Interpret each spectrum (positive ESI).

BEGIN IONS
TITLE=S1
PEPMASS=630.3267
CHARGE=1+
297.1834 100 C20H25O2+
553.2779 36 C32H41O8+ (loss of C2H7NO2)
269.1881 28 C19H25O+
105.0341 24 C7H5O+
109.1017 23 C8H13+
279.1713 21 C20H23O+
315.1959 20 C20H27O3+
419.2176 19 C27H31O4+
371.2226 19
161.0955 18 C11H13O+
298.1848 17
481.2192 16 C28H33O7+
199.1109 15 C14H15O+
431.2417 12 C25H35O6+
569.2723 12 C32H41O9+ (loss of C2H7NO)
251.1776 11 C19H23+
554.2816 11
241.1593 10 C17H21O+
END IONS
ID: Likely formula C34H44O10 ([M+NH4]+, ion C34H48NO10+). RT = 6.8 min

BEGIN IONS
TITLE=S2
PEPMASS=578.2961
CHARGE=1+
293.1525 100 C20H21O2+
265.1572 37 C19H21O+
263.1431 37 C19H19O+
367.1896 36 C23H27O4+
311.1629 33 C20H23O3+
353.1748 27 C22H25O4+
294.1531 22
251.1414 16 C18H19O+
501.2476 15 C28H37O8+ (loss of C2H7NO2)
283.1665 14 C19H23O2+
223.1473 14 C17H19+
235.1459 13 C18H19+
427.2100 13 C25H31O6+
281.1530 12 C19H21O2+
247.1467 11 C19H19+
275.1439 10 C20H19O+
264.1432 8 C11H22NO6+
354.1790 7
END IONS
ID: Likely formula C30H40O10 ([M+NH4]+, ion C30H44NO10+). RT = 6.6 min

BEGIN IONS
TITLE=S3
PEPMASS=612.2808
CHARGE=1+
293.1521 100 C20H21O2+
353.1734 82 C22H25O4+
124.0388 55
311.1628 50 C20H23O3+
265.1566 36 C19H21O+
105.0332 28 C7H5O+
294.1542 19
275.1417 16 C20H19O+
415.1923 16
247.1446 15
299.1986 15 C20H27O2+
553.2382 15 C31H37O9+ (loss of C2H5NO)
295.1633 14
354.1785 14
283.1657 14 C19H23O2+
325.1778 12 C21H25O3+
312.1672 12
223.1077 11
END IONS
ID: The ion is C33H42NO10+. RT = 7.3 min

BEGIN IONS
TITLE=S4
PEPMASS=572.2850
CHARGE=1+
105.0345 100 C7H5O+
495.2365 83
433.2225 60
313.1780 50
285.1826 46
267.1737 41
295.1684 32
257.1888 22
496.2382 21
225.1273 16 C16H17O+
201.1272 15 C14H17O+
434.2260 15
124.0397 15 C6H6NO2+
373.2003 14
253.1593 14 C18H21O+
165.0910 11 C10H13O2+
177.0886 11
296.1730 11
END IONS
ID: The ion is C29H43NNaO9+. Another ion of the same compound would help confirm this. RT = 6.2 min

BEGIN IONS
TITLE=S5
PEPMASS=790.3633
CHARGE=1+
295.1669 100 C20H23O2+
355.1890 69 C22H27O4+
277.1577 57 C20H21O+
415.2112 49 C24H31O6+
337.1786 45 C22H25O3+
397.1998 38 C24H29O5+
105.0342 38 C7H5O+
313.1766 35 C20H25O3+
457.2231 31
471.2354 24 C27H35O7+
296.1731 24
531.2554 23 C29H39O9+
475.2312 21 C26H35O8+
713.3193 19 C38H49O13+ (loss of C2H7NO2)
267.1696 18
249.1637 18 C19H21+
373.1999 16 C22H29O5+
356.1909 14
END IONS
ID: Likely formula C40H52O15 ([M+NH4]+, ion C40H56NO15+). RT = 7.2 min

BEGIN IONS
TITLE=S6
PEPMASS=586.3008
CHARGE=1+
105.0344 100 C7H5O+
295.1673 45 C20H23O2+
537.2465 45 C31H37O8+ (loss of CH7NO)
267.1716 44 C19H23O+
293.1519 34 C20H21O2+
313.1790 33 C20H25O3+
353.1726 25 C22H25O4+
311.1628 18 C20H23O3+
265.1574 17 C19H21O+
285.1825 15 C19H25O2+
355.1909 14 C22H27O4+
191.1054 13 C12H15O2+
395.1805 12 C24H27O5+
538.2516 12
373.1979 12 C22H29O5+
225.1289 12 C16H17O+
277.1565 12 C20H21O+
335.1620 11 C22H23O3+
END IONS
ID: Likely formula C32H40O9 ([M+NH4]+, ion C32H44NO9+). RT = 7.3 min

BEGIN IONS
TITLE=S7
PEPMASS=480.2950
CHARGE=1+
403.2467 100 C24H35O5+ (loss of C2H7NO2)
315.1944 88 C20H27O3+
404.2504 25
297.1831 24
107.0507 19 C7H7O+
287.2000 19 C19H27O2+
316.1973 18
269.1891 14 C19H25O+
375.2528 10 C23H35O4+
375.2144 7 C22H31O5+
215.1426 7 C15H19O+
191.1088 7
219.1009 6 C13H15O3+
298.1885 5
123.0802 5 C8H11O+
279.1615 5 C16H23O4+
333.2025 5 C20H29O4+
259.1322 4 C16H19O3+
END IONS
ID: Likely formula C26H38O7 ([M+NH4]+, ion C26H42NO7+). RT = 6.4 min

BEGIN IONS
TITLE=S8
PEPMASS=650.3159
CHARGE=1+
351.1585 100 C22H23O4+
291.1365 41 C20H19O2+
261.1259 38 C19H17O+
439.2093 35 C26H31O6+
321.1467 32 C21H21O3+
309.1477 29 C20H21O3+
352.1602 28
263.1407 28 C19H19O+
369.1686 23 C22H25O5+
323.1618 20 C21H23O3+
425.1940 18 C25H29O6+
231.1021 16 C14H15O3+
249.1244 14 C18H17O+
339.1587 13 C21H23O4+
411.1813 12
279.1370 12 C19H19O2+
581.2722 12
245.1327 11 C19H17+
END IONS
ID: Likely formula C33H44O12 ([M+NH4]+, ion C33H48NO12+). RT = 6.4 min

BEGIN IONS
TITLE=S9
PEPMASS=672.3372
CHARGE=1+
124.0394 100 C6H6NO2+
295.1679 62 C20H23O2+
267.1729 50 C19H23O+
106.0292 43 C6H4NO+
285.1832 33 C19H25O2+
468.2394 33
313.1800 29 C20H25O3+
566.2737 29 C32H40NO8+
297.1826 24 C20H25O2+
436.2094 22 C26H30NO5+
279.1716 21 C20H23O+
496.2344 20 C28H34NO7+
478.2193 19 C28H32NO6+
249.1619 18 C19H21+
672.3452 17
277.1602 15 C20H21O+
584.2855 14 C32H42NO9+ (loss of C4H8O2)
568.2900 14 C32H42NO8+
END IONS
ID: Likely formula C36H49NO11 ([M+H]+, ion C36H50NO11+). RT = 6.7 min

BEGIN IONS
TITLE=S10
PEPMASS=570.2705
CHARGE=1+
431.2064 100 C24H31O7+
105.0339 89 C7H5O+
493.2234 82 C29H33O7+ (loss of C2H7NO2)
311.1627 62 C20H23O3+
283.1674 51 C19H23O2+
329.1745 45 C20H25O4+
432.2076 31
494.2226 27
291.1208 27 C16H19O5+
293.1534 21 C20H21O2+
255.1384 20 C17H19O2+
241.1206 17 C16H17O2+
265.1580 16 C19H21O+
231.1010 15 C14H15O3+
245.1167 13 C15H17O3+
209.1310 13 C16H17+
312.1669 12
227.1440 12 C16H19O+
END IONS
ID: Likely formula C31H36O9 ([M+NH4]+, ion C31H40NO9+). RT = 7.3 min

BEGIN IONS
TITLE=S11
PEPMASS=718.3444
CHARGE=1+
461.2309 100 C29H33O5+
261.1624 88 C20H21+
279.1735 82 C20H23O+
462.2358 33
321.1838 27 C22H25O2+
262.1660 22
443.2199 21
280.1770 18
159.1156 17 C12H15+
297.1843 16 C20H25O2+
401.2087 14 C27H29O3+
105.0347 14 C7H5O+
171.1172 13 C13H15+
251.1781 11 C19H23+
521.2519 10 C31H37O7+
124.0387 9
339.1936 9 C22H27O3+
444.2235 7
END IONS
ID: Likely formula C37H48O13 ([M+NH4]+, ion C37H52NO13+). RT = 6.4 min

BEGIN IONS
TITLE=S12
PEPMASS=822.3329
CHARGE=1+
762.3107 100 C41H48NO13+ (loss of C2H4O2)
105.0344 94 C7H5O+
124.0392 76 C6H6NO2+
277.1575 70 C20H21O+
295.1674 63 C20H23O2+
520.2316 60
598.2641 55
822.3331 49 precursor
478.2219 43
763.3137 42
460.2114 40
538.2432 40
580.2502 38 C32H38NO9+
702.2893 33 C39H44NO11+
337.1782 30 C22H25O3+
640.2716 28
355.1896 27 C22H27O4+
106.0306 26
END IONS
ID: Likely formula C43H51NO15 ([M+H]+, ion C43H52NO15+). RT = 6.3 min

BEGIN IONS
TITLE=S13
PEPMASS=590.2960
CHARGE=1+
293.1519 100 C20H21O2+
353.1726 60 C22H25O4+
311.1627 48 C20H23O3+
265.1571 32 C19H21O+
294.1546 26
275.1424 16 C20H19O+
354.1746 15
83.0512 13
312.1664 11
393.2025 11 C25H29O4+
283.1669 11 C19H23O2+
247.1444 10
325.1771 8 C21H25O3+
335.1602 8 C22H23O3+
223.1095 7 C16H15O+
266.1613 7
237.1631 6 C18H21+
371.1806 6 C22H27O5+
END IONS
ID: Likely formula C31H40O10 ([M+NH4]+, ion C31H44NO10+). RT = 7.0 min

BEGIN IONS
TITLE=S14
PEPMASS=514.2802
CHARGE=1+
315.1931 100 C20H27O3+
297.1831 47 C20H25O2+
107.0510 26
316.1940 25
497.2534 20 C29H37O7+ (loss of NH3)
207.1351 16 C13H19O2+
269.1880 16 C19H25O+
437.2299 10 C27H33O5+ (loss of C2H7NO2)
161.0979 9
235.1321 9 C14H19O3+
179.1416 8 C12H19O+
287.2041 8
105.0329 8 C7H5O+
479.2442 8 C29H35O6+ (loss of H2O + NH3)
298.1848 7
179.1059 7 C11H15O2+
137.0953 6 C9H13O+
123.0790 5 C8H11O+
END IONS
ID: Likely formula C29H36O7 ([M+NH4]+, ion C29H40NO7+). RT = 6.5 min

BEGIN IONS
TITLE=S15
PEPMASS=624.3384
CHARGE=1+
253.1215 100 C17H17O2+
245.1523 52 C16H21O2+
311.1634 39 C20H23O3+
175.1111 35 C12H15O+
293.1526 30 C20H21O2+
529.2789 23 C30H41O8+ (loss of C2H9NO3)
223.1106 20 C16H15O+
283.1680 20 C19H23O2+
341.1728 18 C21H25O4+
225.1270 18 C16H17O+
254.1240 17
399.2165 16 C24H31O5+
381.2048 16
469.2582 15 C21H41O11+
271.1312 15 C17H19O3+
265.1576 12 C19H21O+
211.1102 12 C15H15O+
246.1555 10
END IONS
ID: Likely formula C32H46O11 ([M+NH4]+, ion C32H50NO11+). RT = 7.1 min

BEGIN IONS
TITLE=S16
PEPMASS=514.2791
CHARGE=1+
437.2316 100 C27H33O5+ (loss of C2H7NO2)
315.1931 48 C20H27O3+
438.2345 29
287.1984 22 C19H27O2+
297.1831 18 C20H25O2+
316.1971 12
191.1046 10 C12H15O2+
409.2374 10 C26H33O4+
105.0336 8 C7H5O+
295.1651 8
83.0504 8 C5H7O+
313.1794 8 C20H25O3+
259.1345 7
269.1903 7 C19H25O+
267.1707 6 C19H23O+
219.0979 6
439.2395 6
313.1389 5
END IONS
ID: Likely formula C29H36O7 ([M+NH4]+, ion C29H40NO7+). RT = 6.9 min

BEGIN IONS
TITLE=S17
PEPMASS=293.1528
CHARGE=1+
293.1526 100 precursor
265.1566 17 C19H21O+ (loss of CO)
161.0950 15 C11H13O+
247.1468 15 C19H19+ (loss of CH2O2)
275.1392 15 C20H19O+ (loss of H2O)
221.1197 10
253.1242 8 C17H17O2+ (loss of C3H4)
203.1064 6 C13H15O2+ (loss of C7H6)
250.1301 6
195.1128 5
260.1180 5
235.1119 5 C17H15O+ (loss of C3H6O)
251.1365 4
209.1331 4 C16H17+ (loss of C4H4O2)
223.1460 4 C17H19+ (loss of C3H2O2)
219.1154 4 C17H15+ (loss of C3H6O2)
251.1022 4
232.1302 4
END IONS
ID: Ion formula probably C20H21O2+. RT = 6.3 min

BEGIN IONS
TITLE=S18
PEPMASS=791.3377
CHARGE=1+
791.3376 100 precursor
124.0397 84 C6H6NO2+
277.1569 76
295.1674 46
106.0299 45 C6H4NO+
400.1909 34 C26H26NO3+
267.1747 30 C19H23O+
731.3174 24 C40H47N2O11+ (loss of C2H4O2)
249.1631 24 C19H21+
418.2002 20 C26H28NO4+
611.2701 19
531.2463 17
541.2258 14
661.3033 13
125.0418 11
523.2172 11
601.2537 9
337.1751 9
END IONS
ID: Likely formula C42H50N2O13 ([M+H]+, ion C42H51N2O13+). RT = 6.9 min

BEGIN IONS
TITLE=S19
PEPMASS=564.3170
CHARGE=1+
515.2636 100 C29H39O8+ (loss of CH7NO)
83.0514 73
295.1686 66 C20H23O2+
313.1780 45 C20H25O3+
267.1737 43 C19H23O+
516.2667 40
161.0949 22 C11H13O+
277.1574 18 C20H21O+
355.1893 17 C22H27O4+
285.1829 16 C19H25O2+
239.1417 14 C17H19O+
296.1699 14
249.1631 13 C19H21+
373.1995 13 C22H29O5+
187.1109 11 C13H15O+
225.1263 11 C16H17O+
327.1941 11 C21H27O3+
268.1759 10
END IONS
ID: Likely formula C30H42O9 ([M+NH4]+, ion C30H46NO9+). RT = 7.0 min.
Chance of each structure for C30H42O9 [M+NH4]+: CC=C(C)C(=O)OC1C(C)=CC23OC2(CC(C)C3OC(C)=O)C(=O)C(C)C(OC(C)=O)C2C(C1OC)C2(C)C: 0.12; CC=C(C)C(=O)OC1C(C)C(=O)C23CC(C)C(OC(C)=O)C2(C=C(C)C(OC(C)=O)C(OC)C2C1C2(C)C)O3 (in silico): 0.05; none of these: 0.83

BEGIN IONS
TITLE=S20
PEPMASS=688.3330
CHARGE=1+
295.1674 100 C20H23O2+
611.2837 61 C34H43O10+ (loss of C2H7NO2)
105.0343 59 C7H5O+
313.1790 54 C20H25O3+
688.3309 31 precursor
267.1730 26 C19H23O+
369.2013 21 C23H29O4+
429.2245 20 C25H33O6+
277.1565 18 C20H21O+
435.2156 17 C27H31O5+
612.2919 17
355.1880 17 C22H27O4+
417.2057 16 C27H29O4+
296.1715 16
351.1934 15 C23H27O3+
491.2438 13
551.2608 12 C32H39O8+
173.1319 12 C13H17+
END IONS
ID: Likely formula C36H46O12 ([M+NH4]+, ion C36H50NO12+). Class: Carboxylic acids and derivatives. RT = 6.6 min

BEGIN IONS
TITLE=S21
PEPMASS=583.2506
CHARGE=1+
583.2502 100 precursor
523.2297 48 C28H36NaO8+ (loss of C2H4O2)
524.2324 14
265.1572 8
263.1429 8
293.1540 7
509.2116 4
124.0384 4
261.1679 4 C13H25O5+
281.1870 3
235.1462 3
375.1525 3 C22H24NaO4+
221.1322 3
251.1389 3 C16H20NaO+
173.0942 3
463.2120 2
311.1656 2 C20H23O3+
279.1692 2 C18H24NaO+
END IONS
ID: Likely formula C30H40O10 ([M+Na]+, ion C30H40NaO10+). RT = 6.5 min

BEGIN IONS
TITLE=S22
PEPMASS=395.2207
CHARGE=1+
83.0506 100 C5H7O+
229.0834 40 C14H13O3+
395.2170 28 precursor
295.1663 16 C20H23O2+
377.2080 16 C25H29O3+ (loss of H2O)
313.1813 15 C20H25O3+ (loss of C5H6O)
230.0823 10
84.0545 9
213.0892 7 C14H13O2+
378.2152 7
225.1280 7 C16H17O+
239.1113 6
336.1590 6
339.1631 6
277.1561 6 C20H21O+
311.1614 6 C20H23O3+ (loss of C5H8O)
147.1195 5
80.9517 5
END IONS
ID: The ion is C25H31O4+. RT = 7.1 min

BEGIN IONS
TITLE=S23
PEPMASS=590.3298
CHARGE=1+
293.1525 100 C20H21O2+
311.1628 27 C20H23O3+
294.1566 22
353.1736 19 C22H25O4+
265.1576 16 C19H21O+
83.0506 14 C5H7O+
275.1422 12 C20H19O+
393.2055 12
395.2197 8 C25H31O4+
247.1460 7 C19H19+
312.1664 6
354.1759 4
223.1106 4
394.2078 3
283.1651 3
411.2141 3
266.1595 3
276.1462 3
END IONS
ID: Likely formula C32H44O9 ([M+NH4]+, ion C32H48NO9+). RT = 7.2 min

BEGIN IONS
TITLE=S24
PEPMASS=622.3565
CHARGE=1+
297.1828 100 C20H25O2+
545.3099 53 C31H45O8+ (loss of C2H7NO2)
269.1880 33 C19H25O+
279.1739 33 C20H23O+
161.0950 31 C11H13O+
109.1016 31 C8H13+
385.2361 27 C24H33O4+
253.1213 27 C17H17O2+
315.1944 26 C20H27O3+
503.2640 24 C28H39O8+
245.1511 24 C16H21O2+
546.3121 22
397.2359 20 C25H33O4+
199.1097 19 C14H15O+
298.1883 17
267.1733 16 C19H23O+
295.1675 15 C20H23O2+
241.1568 14 C17H21O+
END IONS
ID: Likely formula C33H48O10 ([M+NH4]+, ion C33H52NO10+). RT = 7.2 min

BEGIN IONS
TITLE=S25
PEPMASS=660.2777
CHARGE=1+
660.2783 100 precursor
600.2546 21 C33H39NNaO8+ (loss of C2H4O2)
146.0205 14 C6H5NNaO2+
263.1411 8
601.2632 8
293.1516 7
477.2262 6
537.2488 5
265.1559 4
235.1462 4
173.0954 3 C12H13O+
124.0414 3
311.1635 3
281.1503 3
223.1476 2
586.2397 2
251.1400 2
264.1447 2
END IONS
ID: Likely formula C35H43NO10 ([M+Na]+, ion C35H43NNaO10+). RT = 6.7 min.
Chance of each structure for C35H43NO10 [M+Na]+: C=C(C)C1C=CC(OC(=O)c2ccccn2)C23COC(C)(C(=O)C4(OC(C)=O)CC(C)C(OC(=O)CCC)C4C2OC(=O)CC)C13: 0.10; C=C(C)C1C=CC(OC(=O)c2ccccn2)C23COC(C)(C(=O)C4(OC(C)=O)CC(C)C(OC(=O)CC)C4C2OC(=O)CCC)C13: 0.09; none of these: 0.81

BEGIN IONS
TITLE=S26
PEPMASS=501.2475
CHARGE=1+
293.1529 100 C20H21O2+
311.1626 82 C20H23O3+
265.1552 75 C19H21O+
501.2438 72 precursor
283.1671 68 C19H23O2+
263.1406 33 C19H19O+
223.1473 30 C17H19+
381.2055 30 C24H29O4+
325.1743 29
294.1548 29
312.1667 21
251.1402 19 C18H19O+
221.1315 14 C17H17+
223.1049 14
249.1236 14
173.0938 14 C12H13O+
255.1736 13 C18H23O+
275.1400 12 C20H19O+
END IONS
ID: The ion is C28H37O8+. RT = 6.4 min

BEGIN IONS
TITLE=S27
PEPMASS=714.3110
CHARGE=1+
654.2927 100 C35H44NO11+ (loss of C2H4O2)
295.1672 91 C20H23O2+
124.0394 80 C6H6NO2+
418.2012 63 C26H28NO4+
598.2634 60 C32H40NO10+
478.2226 60
538.2429 54
714.3135 39 precursor
267.1728 38 C19H23O+
277.1565 36 C20H21O+
655.2919 33
296.1740 23
436.2109 21 C26H30NO5+
599.2649 20
313.1788 19 C20H25O3+
419.2071 19
355.1881 17 C22H27O4+
479.2228 16 C25H35O9+
END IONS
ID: Likely formula C37H47NO13 ([M+H]+, ion C37H48NO13+). RT = 6.7 min

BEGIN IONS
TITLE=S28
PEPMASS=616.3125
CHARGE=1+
297.1838 100 C20H25O2+
279.1725 44 C20H23O+
315.1943 43 C20H27O3+
269.1888 37 C19H25O+
357.2050 32 C22H29O4+
375.2153 25 C22H31O5+
298.1874 20
105.0344 19 C7H5O+
107.0502 17 C7H7O+
251.1773 15 C19H23+
241.1562 12 C17H21O+
161.0950 12 C11H13O+
316.1989 11
280.1767 9
109.1014 9 C8H13+
358.2091 8
135.1155 8 C10H15+
173.1313 8 C13H17+
END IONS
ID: Likely formula C33H42O10 ([M+NH4]+, ion C33H46NO10+). RT = 7.0 min

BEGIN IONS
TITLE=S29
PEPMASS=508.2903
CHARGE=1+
431.2432 100 C25H35O6+ (loss of C2H7NO2)
297.1839 64 C20H25O2+
315.1941 52 C20H27O3+
432.2517 26
265.1422 16 C15H21O4+
269.1890 15 C19H25O+
173.0993 11
298.1865 11
259.1289 10
316.1960 8
371.2193 8 C23H31O4+
161.0963 7 C11H13O+
201.0878 7
241.1165 6
343.2244 6 C22H31O3+
433.2466 5
316.2101 5 C16H30NO5+
145.1000 5 C11H13+
END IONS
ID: Likely formula C27H38O8 ([M+NH4]+, ion C27H42NO8+). Class: Prenol lipids. RT = 6.3 min

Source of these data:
Mass spectrometer: Maxis II q-TOF
Preparation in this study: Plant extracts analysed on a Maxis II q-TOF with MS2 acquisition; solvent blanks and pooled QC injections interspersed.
Run type: pooled QC
Title: Various plant parts
Keywords: Euphorbia, LC-MS
